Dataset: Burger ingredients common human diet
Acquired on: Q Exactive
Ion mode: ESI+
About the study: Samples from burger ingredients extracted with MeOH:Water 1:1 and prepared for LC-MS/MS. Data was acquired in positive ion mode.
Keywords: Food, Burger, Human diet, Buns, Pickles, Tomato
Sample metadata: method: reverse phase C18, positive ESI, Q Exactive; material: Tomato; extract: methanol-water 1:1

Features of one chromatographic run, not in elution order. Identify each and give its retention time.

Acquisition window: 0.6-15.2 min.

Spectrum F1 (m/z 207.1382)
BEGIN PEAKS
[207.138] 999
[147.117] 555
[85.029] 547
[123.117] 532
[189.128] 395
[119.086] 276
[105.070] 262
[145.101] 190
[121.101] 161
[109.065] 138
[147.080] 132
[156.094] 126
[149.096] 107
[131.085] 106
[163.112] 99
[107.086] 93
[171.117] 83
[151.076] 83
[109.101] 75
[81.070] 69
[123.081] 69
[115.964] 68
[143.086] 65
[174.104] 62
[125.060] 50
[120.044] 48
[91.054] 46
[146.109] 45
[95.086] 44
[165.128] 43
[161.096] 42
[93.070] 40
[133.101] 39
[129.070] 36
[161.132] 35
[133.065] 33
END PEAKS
Composition C13H19O2+; not identified further. May be an in-source fragment. (p = 1.00). Retention 5.0 min.
Annotated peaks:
81.070 C6H9+ (loss of C7H10O2)
85.029 C4H5O2+ (loss of C9H14)
91.054 C7H7+ (loss of C6H12O2)
93.070 C7H9+ (loss of C6H10O2)
95.086 C7H11+ (loss of C6H8O2)
105.070 C8H9+ (loss of C5H10O2)
107.086 C8H11+ (loss of C5H8O2)
109.065 C7H9O+ (loss of C6H10O)
109.101 C8H13+ (loss of C5H6O2)
119.086 C9H11+ (loss of C4H8O2)
121.101 C9H13+ (loss of C4H6O2)
123.081 C8H11O+ (loss of C5H8O)
123.117 C9H15+ (loss of C4H4O2)
125.060 C7H9O2+ (loss of C6H10)
129.070 C10H9+ (loss of C3H10O2)
131.085 C10H11+ (loss of C3H8O2)
133.065 C9H9O+ (loss of C4H10O)
133.101 C10H13+ (loss of C3H6O2)
143.086 C11H11+ (loss of C2H8O2)
145.101 C11H13+ (loss of C2H6O2)
147.080 C10H11O+ (loss of C3H8O)
147.117 C11H15+ (loss of C2H4O2)
149.096 C10H13O+ (loss of C3H6O)
151.076 C9H11O2+ (loss of C4H8)
156.094 C12H12+•
161.096 C11H13O+ (loss of C2H6O)
161.132 C12H17+ (loss of CH2O2)
163.112 C11H15O+ (loss of C2H4O)
165.128 C11H17O+ (loss of C2H2O)
171.117 C13H15+ (loss of 2 H2O)
174.104 C12H14O+•
189.128 C13H17O+ (loss of H2O)
207.138 C13H19O2+ (precursor)

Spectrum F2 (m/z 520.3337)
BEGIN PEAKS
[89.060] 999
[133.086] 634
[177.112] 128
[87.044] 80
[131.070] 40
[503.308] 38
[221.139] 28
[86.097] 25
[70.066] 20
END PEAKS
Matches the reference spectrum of undecaethylene glycol. Formula C22H46O12, ion [M+NH4]+, structure C(COCCOCCOCCOCCOCCOCCOCCOCCOCCO)OCCO. Retention 4.9 min.
Annotated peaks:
87.044 C4H7O2+
89.060 C4H9O2+ (piece *CCOCCO)
131.070 C6H11O3+
133.086 C6H13O3+ (piece *CCOCCOCCO)
177.112 C8H17O4+ (piece *CCOCCOCCOCCO)
221.139 C10H21O5+ (piece *CCOCCOCCOCCOCCO)
503.308 C22H47O12+ (loss of NH3)

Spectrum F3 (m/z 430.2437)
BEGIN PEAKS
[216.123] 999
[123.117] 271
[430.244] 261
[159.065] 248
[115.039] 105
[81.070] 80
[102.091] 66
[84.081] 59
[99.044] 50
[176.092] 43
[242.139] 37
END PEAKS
Composition C21H36NO8+; not identified further. Likely class: Carboxylic acids and derivatives. (p = 0.99). Retention 4.7 min.
Annotated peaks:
81.070 C6H9+
84.081 C5H10N+
99.044 C5H7O2+
102.091 C5H12NO+
115.039 C5H7O3+
123.117 C9H15+
159.065 C7H11O4+
176.092 C7H14NO4+
216.123 C10H18NO4+
430.244 C21H36NO8+ (precursor)

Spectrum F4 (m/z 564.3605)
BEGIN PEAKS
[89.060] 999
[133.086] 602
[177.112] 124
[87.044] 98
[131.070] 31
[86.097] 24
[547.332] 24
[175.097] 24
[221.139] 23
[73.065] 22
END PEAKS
Level 3: C24H50O13 | [M+NH4]+ | dodecaethylene glycol or isomer | OCCOCCOCCOCCOCCOCCOCCOCCOCCOCCOCCOCCO. Retention 5.1 min.
Annotated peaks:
73.065 C4H9O+
87.044 C4H7O2+
89.060 C4H9O2+
131.070 C6H11O3+
133.086 C6H13O3+
175.097 C8H15O4+
177.112 C8H17O4+
221.139 C10H21O5+
547.332 C24H51O13+ (loss of NH3)

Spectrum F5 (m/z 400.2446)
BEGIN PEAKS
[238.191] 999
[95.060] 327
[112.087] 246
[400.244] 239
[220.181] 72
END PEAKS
Likely formula C19H33N3O6 ([M+H]+, ion C19H34N3O6+). (p = 0.93). Retention 4.7 min.
Annotated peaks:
95.060 C5H7N2+
112.087 C5H10N3+
220.181 C13H22N3+ (loss of C6H12O6)
238.191 C13H24N3O+ (loss of C6H10O5)
400.244 C19H34N3O6+ (precursor)
Ranked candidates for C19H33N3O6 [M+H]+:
CCCCCCCC(=O)NCCc1cncn1C1OC(CO)C(O)C(O)C1O (in silico): 18%
none of these: 82%

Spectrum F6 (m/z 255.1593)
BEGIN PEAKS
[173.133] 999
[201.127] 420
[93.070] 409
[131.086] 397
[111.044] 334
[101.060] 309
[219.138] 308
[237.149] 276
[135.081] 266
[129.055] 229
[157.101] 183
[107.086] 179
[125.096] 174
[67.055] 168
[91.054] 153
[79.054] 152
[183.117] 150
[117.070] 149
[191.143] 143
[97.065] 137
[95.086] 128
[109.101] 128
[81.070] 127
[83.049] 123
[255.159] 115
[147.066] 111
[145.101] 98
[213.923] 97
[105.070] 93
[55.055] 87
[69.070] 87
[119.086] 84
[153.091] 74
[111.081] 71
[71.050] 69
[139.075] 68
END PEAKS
Composition C14H23O4+; not identified further. (p = 0.99). Retention 4.5 min.
Annotated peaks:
55.055 C4H7+
67.055 C5H7+ (loss of C9H16O4)
69.070 C5H9+ (loss of C9H14O4)
71.050 C4H7O+ (loss of C10H16O3)
79.054 C6H7+ (loss of C8H16O4)
81.070 C6H9+ (loss of C8H14O4)
83.049 C5H7O+ (loss of C9H16O3)
91.054 C7H7+ (loss of C7H16O4)
93.070 C7H9+ (loss of C7H14O4)
95.086 C7H11+ (loss of C7H12O4)
97.065 C6H9O+ (loss of C8H14O3)
101.060 C5H9O2+ (loss of C9H14O2)
105.070 C8H9+ (loss of C6H14O4)
107.086 C8H11+ (loss of C6H12O4)
109.101 C8H13+ (loss of C6H10O4)
111.044 C6H7O2+ (loss of C8H16O2)
111.081 C7H11O+ (loss of C7H12O3)
117.070 C9H9+ (loss of C5H14O4)
119.086 C9H11+ (loss of C5H12O4)
125.096 C8H13O+ (loss of C6H10O3)
129.055 C6H9O3+ (loss of C8H14O)
131.086 C10H11+ (loss of C4H12O4)
135.081 C9H11O+ (loss of C5H12O3)
139.075 C8H11O2+ (loss of C6H12O2)
145.101 C11H13+ (loss of C3H10O4)
147.066 C6H11O4+ (loss of C8H12)
153.091 C9H13O2+ (loss of C5H10O2)
157.101 C12H13+ (loss of C2H10O4)
173.133 C13H17+ (loss of CH6O4)
183.117 C14H15+ (loss of H8O4)
191.143 C13H19O+ (loss of CH2O2 + H2O)
201.127 C14H17O+ (loss of 3 H2O)
219.138 C14H19O2+ (loss of 2 H2O)
237.149 C14H21O3+ (loss of H2O)
255.159 C14H23O4+ (precursor)

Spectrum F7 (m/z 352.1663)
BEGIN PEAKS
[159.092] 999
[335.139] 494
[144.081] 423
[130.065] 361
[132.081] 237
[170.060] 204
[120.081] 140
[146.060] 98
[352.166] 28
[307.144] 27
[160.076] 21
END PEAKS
C20H21N3O3, seen as [M+H]+. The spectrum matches Trp-Phe, O=C(NC(Cc1ccccc1)C(=O)O)C(N)Cc1c[nH]c2ccccc12 (MSI level 2). Retention 5.0 min.
Annotated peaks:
120.081 C8H10N+ phenylalanine immonium
130.065 C9H8N+ indolylmethyl (quinolinium)
132.081 C9H10N+ (piece *Cc1c[nH]c2ccccc12)
144.081 C10H10N+
146.060 C9H8NO+
159.092 C10H11N2+ tryptophan immonium
160.076 C10H10NO+ (loss of C10H12N2O2)
170.060 C11H8NO+ (loss of C9H14N2O2)
307.144 C19H19N2O2+ (loss of CH3NO)
335.139 C20H19N2O3+ (loss of NH3)
352.166 C20H22N3O3+ (precursor)

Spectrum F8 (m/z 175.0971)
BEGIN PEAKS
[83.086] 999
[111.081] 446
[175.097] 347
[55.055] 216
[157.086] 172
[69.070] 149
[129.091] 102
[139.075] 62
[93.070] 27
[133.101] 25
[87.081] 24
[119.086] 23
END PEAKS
Suberic acid, C8H14O4, [M+H]+, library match (level 2). SMILES C(=O)(O)CCCCCCC(=O)O Shorthand FA 8:1;O2. Retention 4.8 min.
Annotated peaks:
55.055 C4H7+ (loss of C4H8O4)
69.070 C5H9+ (loss of C3H6O4)
83.086 C6H11+ (loss of C2H4O4)
87.081 C5H11O+ (loss of C3H4O3)
93.070 C7H9+ (loss of CH6O4)
111.081 C7H11O+ (loss of CH2O2 + H2O)
129.091 C7H13O2+ (loss of CH2O2)
139.075 C8H11O2+ (loss of 2 H2O)
157.086 C8H13O3+ (loss of H2O)
175.097 C8H15O4+ (precursor)

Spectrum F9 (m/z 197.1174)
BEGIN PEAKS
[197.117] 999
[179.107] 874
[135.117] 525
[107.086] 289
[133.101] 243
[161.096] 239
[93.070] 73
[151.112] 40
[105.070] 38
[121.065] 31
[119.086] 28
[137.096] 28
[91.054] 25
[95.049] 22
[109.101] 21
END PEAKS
Neutral formula C11H16O3 ([M+H]+); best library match Loliolide, SMILES CC1(C)CC(O)CC2(C)OC(=O)C=C12. Retention 5.2 min.
Annotated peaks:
91.054 C7H7+ (loss of C4H10O3)
93.070 C7H9+ (loss of C4H8O3)
95.049 C6H7O+ (loss of C5H10O2)
105.070 C8H9+ (loss of C3H8O3)
107.086 C8H11+ (loss of C3H6O3)
109.101 C8H13+ (loss of C3H4O3)
119.086 C9H11+ (loss of C2H6O3)
121.065 C8H9O+ (loss of C3H8O2)
133.101 C10H13+ (loss of CH2O2 + H2O)
135.117 C10H15+ (loss of CH2O3)
137.096 C9H13O+ (loss of C2H4O2)
151.112 C10H15O+ (loss of CH2O2)
161.096 C11H13O+ (loss of 2 H2O)
179.107 C11H15O2+ (loss of H2O)
197.117 C11H17O3+ (precursor)

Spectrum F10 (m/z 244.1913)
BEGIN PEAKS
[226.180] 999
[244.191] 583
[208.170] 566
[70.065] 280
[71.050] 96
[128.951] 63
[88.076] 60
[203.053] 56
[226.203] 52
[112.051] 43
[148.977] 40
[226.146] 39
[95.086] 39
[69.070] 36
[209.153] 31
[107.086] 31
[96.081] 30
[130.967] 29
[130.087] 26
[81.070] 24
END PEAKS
Likely formula C13H25NO3 ([M+H]+, ion C13H26NO3+). (p = 0.94). Retention 4.6 min.
Annotated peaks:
70.065 C4H8N+ (loss of C9H18O3)
71.050 C4H7O+ (loss of C9H19NO2)
88.076 C4H10NO+ (loss of C9H16O2)
208.170 C13H22NO+ (loss of 2 H2O)
226.180 C13H24NO2+ (loss of H2O)
244.191 C13H26NO3+ (precursor)

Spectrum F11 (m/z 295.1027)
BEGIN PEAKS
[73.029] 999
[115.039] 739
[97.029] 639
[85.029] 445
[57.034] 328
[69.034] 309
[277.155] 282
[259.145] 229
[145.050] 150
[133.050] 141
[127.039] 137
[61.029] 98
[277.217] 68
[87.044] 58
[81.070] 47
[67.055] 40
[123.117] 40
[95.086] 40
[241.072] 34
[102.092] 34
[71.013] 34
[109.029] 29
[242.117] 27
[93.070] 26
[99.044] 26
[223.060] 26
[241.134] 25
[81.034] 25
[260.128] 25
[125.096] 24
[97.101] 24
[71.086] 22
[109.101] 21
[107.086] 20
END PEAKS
Composition C11H19O9+; not identified further. (p = 1.00). Retention 5.2 min.
Annotated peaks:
57.034 C3H5O+
61.029 C2H5O2+
67.055 C5H7+
69.034 C4H5O+
73.029 C3H5O2+
81.070 C6H9+
85.029 C4H5O2+
87.044 C4H7O2+
97.029 C5H5O2+ (loss of C6H14O7)
115.039 C5H7O3+ (loss of C6H12O6)
127.039 C6H7O3+ (loss of C5H12O6)
133.050 C5H9O4+ (loss of C6H10O5)
145.050 C6H9O4+ (loss of C5H10O5)
Ranked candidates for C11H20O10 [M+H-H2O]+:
Vicianose, OC1COC(OCC2OC(O)C(O)C(O)C2O)C(O)C1O: 15%
O=CC(O)C(O)C(O)COC1OC(CO)C(O)C(O)C1O: 3%
none of these: 82%

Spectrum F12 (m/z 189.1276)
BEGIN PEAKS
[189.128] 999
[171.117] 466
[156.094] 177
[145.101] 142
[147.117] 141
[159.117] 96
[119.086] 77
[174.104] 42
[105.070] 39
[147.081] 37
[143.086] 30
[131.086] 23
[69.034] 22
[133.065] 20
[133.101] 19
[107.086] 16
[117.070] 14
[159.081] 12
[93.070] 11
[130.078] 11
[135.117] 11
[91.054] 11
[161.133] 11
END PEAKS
Composition C13H17O+; not identified further. May be an in-source fragment. (p = 1.00). Retention 5.0 min.
Annotated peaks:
69.034 C4H5O+ (loss of C9H12)
105.070 C8H9+ (loss of C5H8O)
119.086 C9H11+ (loss of C4H6O)
131.086 C10H11+ (loss of C3H6O)
133.065 C9H9O+ (loss of C4H8)
133.101 C10H13+ (loss of C3H4O)
143.086 C11H11+ (loss of C2H6O)
145.101 C11H13+ (loss of C2H4O)
147.081 C10H11O+ (loss of C3H6)
147.117 C11H15+ (loss of C2H2O)
156.094 C12H12+•
159.117 C12H15+ (loss of CH2O)
171.117 C13H15+ (loss of H2O)
189.128 C13H17O+ (precursor)

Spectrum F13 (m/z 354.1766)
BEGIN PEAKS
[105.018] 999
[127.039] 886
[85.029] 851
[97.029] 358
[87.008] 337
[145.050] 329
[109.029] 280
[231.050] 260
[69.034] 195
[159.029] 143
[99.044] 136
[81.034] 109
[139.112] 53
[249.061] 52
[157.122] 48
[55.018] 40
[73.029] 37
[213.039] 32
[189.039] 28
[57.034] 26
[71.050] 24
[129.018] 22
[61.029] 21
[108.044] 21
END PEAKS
Likely formula C14H24O9 ([M+NH4]+, ion C14H28NO9+). (p = 1.00). Retention 5.2 min.
Annotated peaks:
69.034 C4H5O+
81.034 C5H5O+
85.029 C4H5O2+
87.008 C3H3O3+
97.029 C5H5O2+
99.044 C5H7O2+
105.018 C3H5O4+
109.029 C6H5O2+
127.039 C6H7O3+
139.112 C9H15O+
145.050 C6H9O4+
157.122 C9H17O2+ (loss of C5H11NO7)
159.029 C6H7O5+ (loss of C8H21NO4)
Ranked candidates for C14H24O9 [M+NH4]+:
CC(C)CCOC1OC(COC(=O)CC(=O)O)C(O)C(O)C1O (in silico): 7%
CCCCCOC1OC(COC(=O)CC(=O)O)C(O)C(O)C1O (in silico): 5%
none of these: 88%

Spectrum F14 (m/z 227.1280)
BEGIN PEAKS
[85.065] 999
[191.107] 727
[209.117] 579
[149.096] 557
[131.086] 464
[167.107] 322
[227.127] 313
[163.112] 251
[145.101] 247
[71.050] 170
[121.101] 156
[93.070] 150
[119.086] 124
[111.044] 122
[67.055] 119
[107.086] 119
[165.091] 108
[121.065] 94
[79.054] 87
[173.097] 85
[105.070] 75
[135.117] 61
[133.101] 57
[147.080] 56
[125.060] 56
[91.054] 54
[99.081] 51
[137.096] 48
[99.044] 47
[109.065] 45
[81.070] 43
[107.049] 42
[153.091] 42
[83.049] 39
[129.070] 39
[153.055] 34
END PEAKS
[M+H]+ of C12H18O4. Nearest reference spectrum 12-hydroxyjasmonic acid, O=C(O)CC1CCC(=O)C1CC=CCCO; the fit is partial, so an isomer is as likely. Retention 4.4 min.
Annotated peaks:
67.055 C5H7+ (loss of C7H12O4)
71.050 C4H7O+ (loss of C8H12O3)
79.054 C6H7+ (loss of C6H12O4)
85.065 C5H9O+ (loss of C7H10O3)
93.070 C7H9+ (loss of C5H10O4)
105.070 C8H9+ (loss of C4H10O4)
111.044 C6H7O2+ (loss of C6H12O2)
119.086 C9H11+ (loss of C3H8O4)
125.060 C7H9O2+ (loss of C5H10O2)
131.086 C10H11+ (loss of C2H8O4)
137.096 C9H13O+ (loss of C3H6O3)
145.101 C11H13+ (loss of CH6O4)
147.080 C10H11O+ (loss of C2H8O3)
149.096 C10H13O+ (loss of C2H6O3)
163.112 C11H15O+ (loss of CH2O2 + H2O)
165.091 C10H13O2+ (loss of C2H6O2)
167.107 C10H15O2+ (loss of C2H4O2)
173.097 C12H13O+ (loss of 3 H2O)
191.107 C12H15O2+ (loss of 2 H2O)
209.117 C12H17O3+ (loss of H2O)
227.127 C12H19O4+ (precursor)
